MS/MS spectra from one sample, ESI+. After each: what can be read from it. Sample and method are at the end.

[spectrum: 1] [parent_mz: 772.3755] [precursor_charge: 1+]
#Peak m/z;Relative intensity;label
85.0291;5;C4H5O2+
97.0289;10;C5H5O2+
127.0393;7;C6H7O3+
145.0497;18;C6H9O4+
328.2269;6;C21H30NO2+
346.2362;5;
406.2587;100;C23H36NO5+
772.3865;5;
$$$$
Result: The ion is C37H58NO16+. (p = 0.96). tR 278 s.

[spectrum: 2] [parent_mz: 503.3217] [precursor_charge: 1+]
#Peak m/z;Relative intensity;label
69.0706;39;C5H9+
95.0861;29;C7H11+
109.1016;29;C8H13+
111.1171;46;C8H15+
121.1014;56;C9H13+
133.1013;100;C10H13+
139.1119;43;C9H15O+
147.1170;29;C11H15+
149.1323;26;C11H17+
323.2584;54;C20H35O3+
$$$$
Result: Ion formula probably C26H47O9+. (p = 0.76). tR 286 s.

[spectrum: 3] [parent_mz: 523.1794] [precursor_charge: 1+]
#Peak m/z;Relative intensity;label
401.1419;83;C16H26NaO10+
523.1790;100;C23H32NaO12+ precursor
$$$$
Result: C23H32NaO12+; most likely C23H32O12 as [M+Na]+. No structure assigned. Class: Fatty Acyls. (p = 0.99). tR 305 s.

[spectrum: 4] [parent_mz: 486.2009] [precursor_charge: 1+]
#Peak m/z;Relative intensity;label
100.1124;13;
109.0652;15;C7H9O+
133.1014;15;C10H13+
147.1168;11;C11H15+
163.1483;7;C12H19+
165.1274;9;C11H17O+
173.1329;13;C13H17+
191.1432;39;C13H19O+
209.1537;100;C13H21O2+
227.1643;81;C13H23O3+
$$$$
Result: C19H36NO11S+; most likely C19H32O11S as [M+NH4]+. No structure assigned. (p = 0.97). tR 236 s.

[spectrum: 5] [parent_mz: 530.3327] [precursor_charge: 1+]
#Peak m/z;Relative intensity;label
74.0607;16;C3H8NO+
85.0291;7;C4H5O2+
123.0443;15;C7H7O2+
332.2583;43;C21H34NO2+
350.2690;47;C21H36NO3+
368.2795;100;C21H38NO4+
410.2903;5;C23H40NO5+
494.3116;5;C27H44NO7+ (loss of 2 H2O)
512.3222;14;C27H46NO8+ (loss of H2O)
530.3325;71;C27H48NO9+ precursor
$$$$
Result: C27H48NO9+; most likely C27H47NO9 as [M+H]+. No structure assigned. Class: Fatty Acyls. (p = 0.99). tR 276 s.

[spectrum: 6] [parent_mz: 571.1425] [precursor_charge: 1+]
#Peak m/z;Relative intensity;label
184.8701;2;
229.0109;6;C10H6NaO5+
334.8515;3;
334.8872;6;
334.9222;4;
365.1203;29;C16H22NaO8+
409.0884;20;C20H18NaO8+
571.1422;100;C26H28NaO13+ precursor
$$$$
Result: C26H28NaO13+; most likely C26H28O13 as [M+Na]+. No structure assigned. Class: Coumarinolignans. (p = 0.97). tR 284 s.

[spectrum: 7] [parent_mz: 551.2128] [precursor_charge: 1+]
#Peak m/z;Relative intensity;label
105.0704;5;C8H9+
131.0492;4;C9H7O+
133.0649;16;C9H9O+
161.0597;100;C10H9O2+
191.0703;64;C11H11O3+
193.0860;43;C11H13O3+
$$$$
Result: The ion is C27H35O12+. (p = 1.00). tR 248 s.

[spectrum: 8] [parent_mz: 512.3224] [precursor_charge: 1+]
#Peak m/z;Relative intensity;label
61.9584;3;
127.0379;3;
211.7698;4;
256.8024;3;
281.1847;4;
332.2583;14;C21H34NO2+
334.1724;4;
350.2689;59;C21H36NO3+
512.3231;100;C27H46NO8+ precursor
$$$$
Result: C27H46NO8+; most likely C27H45NO8 as [M+H]+. No structure assigned. (p = 0.93). tR 270 s.

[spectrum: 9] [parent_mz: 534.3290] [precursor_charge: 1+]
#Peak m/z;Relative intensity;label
86.0970;59;C5H12N+
143.0817;31;C6H11N2O2+
166.0865;50;C9H12NO2+
199.1807;68;C11H23N2O+
227.1754;100;C12H23N2O2+
237.1226;23;
256.1657;16;C12H22N3O3+
298.2125;82;C15H28N3O3+
308.1611;19;C15H22N3O4+
369.2501;22;C18H33N4O4+
$$$$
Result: C27H44N5O6+; most likely C27H43N5O6 as [M+H]+. No structure assigned. Class: Polypeptides. (p = 1.00). tR 275 s.
Candidates for C27H43N5O6 [M+H]+, with the chance of each: 8% CC(C)CC(N)C(=O)NC(CC(C)C)C(=O)NC(C)C(=O)NC(C)C(=O)NC(Cc1ccccc1)C(=O)O (in silico); 3% CCC(C)C(N)C(=O)NC(CC(C)C)C(=O)NC(C)C(=O)NC(C)C(=O)NC(Cc1ccccc1)C(=O)O (in silico); 89% something else

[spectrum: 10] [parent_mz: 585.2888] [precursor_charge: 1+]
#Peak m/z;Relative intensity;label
154.8101;2;
201.0371;12;C6H10NaO6+
203.0526;41;C6H12NaO6+
405.2250;35;C21H34NaO6+
407.2403;32;C21H36NaO6+
585.2889;100;C27H46NaO12+ precursor
$$$$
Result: C27H46NaO12+; most likely C27H46O12 as [M+Na]+. No structure assigned. (p = 0.99). tR 289 s.

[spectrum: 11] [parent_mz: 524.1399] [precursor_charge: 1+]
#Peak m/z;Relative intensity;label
97.0288;100;C5H5O2+
220.0606;44;C11H10NO4+
238.0709;8;C11H12NO5+
254.0656;10;C11H12NO6+
334.8284;7;
334.8695;4;
370.1155;13;C16H20NO9+
$$$$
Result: Ion formula probably C23H26NO13+. (p = 0.86). tR 238 s.

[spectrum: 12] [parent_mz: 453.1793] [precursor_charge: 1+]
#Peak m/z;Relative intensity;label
95.0859;8;C7H11+
109.1015;42;C8H13+
119.0858;30;C9H11+
133.1014;9;C10H13+
135.1169;74;C10H15+
137.0961;7;C9H13O+
151.1482;5;C11H19+
175.1483;47;C13H19+
193.1588;90;C13H21O+
211.1693;100;C13H23O2+
$$$$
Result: The ion is C19H33O10S+. Class: Fatty Acyls. (p = 1.00). tR 290 s.

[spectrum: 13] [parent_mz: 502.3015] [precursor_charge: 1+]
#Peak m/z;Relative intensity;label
74.0607;15;C3H8NO+
85.0290;8;C4H5O2+
123.0442;16;C7H7O2+
304.2271;43;C19H30NO2+
322.2376;50;C19H32NO3+
340.2483;100;C19H34NO4+
382.2595;4;C21H36NO5+
466.2802;4;C25H40NO7+ (loss of 2 H2O)
484.2903;12;C25H42NO8+ (loss of H2O)
502.3011;68;C25H44NO9+ precursor
$$$$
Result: C25H44NO9+; most likely C25H43NO9 as [M+H]+. No structure assigned. Class: Fatty Acyls. (p = 0.98). tR 244 s.

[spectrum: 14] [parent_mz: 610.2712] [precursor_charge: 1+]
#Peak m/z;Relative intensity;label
71.0498;25;C4H7O+
85.0290;100;C4H5O2+
127.0392;16;C6H7O3+
129.0548;90;C6H9O3+
145.0495;21;C6H9O4+
147.0651;58;C6H11O4+
239.0951;12;C15H13NO2+•
309.1177;15;C12H21O9+
334.8656;15;
355.0694;45;
$$$$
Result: C26H44NO15+; most likely C26H40O15 as [M+NH4]+. No structure assigned. Class: Organooxygen compounds. (p = 0.97). tR 254 s.

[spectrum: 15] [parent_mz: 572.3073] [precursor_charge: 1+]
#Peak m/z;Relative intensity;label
85.0288;8;C4H5O2+
123.0445;10;C7H7O2+
127.0392;14;C6H7O3+
137.0599;8;C8H9O2+
306.2427;100;C19H32NO2+
324.2533;97;C19H34NO3+
366.2657;6;C21H36NO4+
528.3172;8;C27H46NO9+ (loss of CO2)
554.2980;10;C28H44NO10+ (loss of H2O)
572.3069;92;C28H46NO11+ precursor
$$$$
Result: C28H46NO11+; most likely C28H45NO11 as [M+H]+. No structure assigned. (p = 0.95). tR 286 s.

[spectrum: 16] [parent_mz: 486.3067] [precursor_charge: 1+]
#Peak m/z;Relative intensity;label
85.0290;7;C4H5O2+
123.0442;5;C7H7O2+
306.2427;59;C19H32NO2+
324.2532;100;C19H34NO3+
450.2852;4;C25H40NO6+ (loss of 2 H2O)
468.2958;6;C25H42NO7+ (loss of H2O)
486.3063;43;C25H44NO8+ precursor
$$$$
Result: C25H44NO8+; most likely C25H43NO8 as [M+H]+. No structure assigned. (p = 0.99). tR 275 s.

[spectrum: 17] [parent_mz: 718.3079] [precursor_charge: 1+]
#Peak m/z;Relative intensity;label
137.0599;100;C8H9O2+
151.0754;21;C9H11O2+
195.1015;48;C11H15O3+
285.1121;20;C17H17O4+
297.1121;54;C18H17O4+
311.1289;22;C19H19O4+
343.1542;29;C20H23O5+
461.1956;29;C28H29O6+
479.2072;80;C28H31O7+
491.2067;49;C29H31O7+
$$$$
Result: C36H48NO14+; most likely C36H44O14 as [M+NH4]+. No structure assigned. (p = 0.97). tR 294 s.

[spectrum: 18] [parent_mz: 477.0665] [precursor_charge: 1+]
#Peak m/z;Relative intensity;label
273.0394;100;C14H9O6+
301.0346;28;C15H9O7+
449.0711;11;C20H17O12+ (loss of CO)
477.0656;5;C21H17O13+ precursor
$$$$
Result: The ion is C21H17O13+. (p = 0.93). tR 310 s.

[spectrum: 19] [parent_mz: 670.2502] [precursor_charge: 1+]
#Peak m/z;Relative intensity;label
85.0289;8;C4H5O2+
137.0603;13;C8H9O2+
201.0549;19;C12H9O3+
305.0812;21;C19H13O4+
325.1075;32;C19H17O5+
334.8619;8;
337.1072;100;C20H17O5+
355.1178;22;C20H19O6+
460.1753;18;C27H26NO6+
490.1864;22;C28H28NO7+
$$$$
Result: C34H40NO13+; most likely C34H39NO13 as [M+H]+. No structure assigned. (p = 0.91). tR 269 s.

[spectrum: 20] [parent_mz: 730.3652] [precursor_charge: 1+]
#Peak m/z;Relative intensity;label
85.0291;10;C4H5O2+
127.0388;5;C6H7O3+
145.0499;5;C6H9O4+
328.2285;5;C21H30NO2+
346.2371;5;C21H32NO3+
406.2590;100;C23H36NO5+
730.3632;11;C35H56NO15+ precursor
$$$$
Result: Ion formula probably C35H56NO15+. (p = 0.73). tR 262 s.

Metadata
Organism or sample type: Althaea officinalis
Acquired on: Orbitrap Fusion
Setting: botanical garden, adult live plants
Material: leaf
Project: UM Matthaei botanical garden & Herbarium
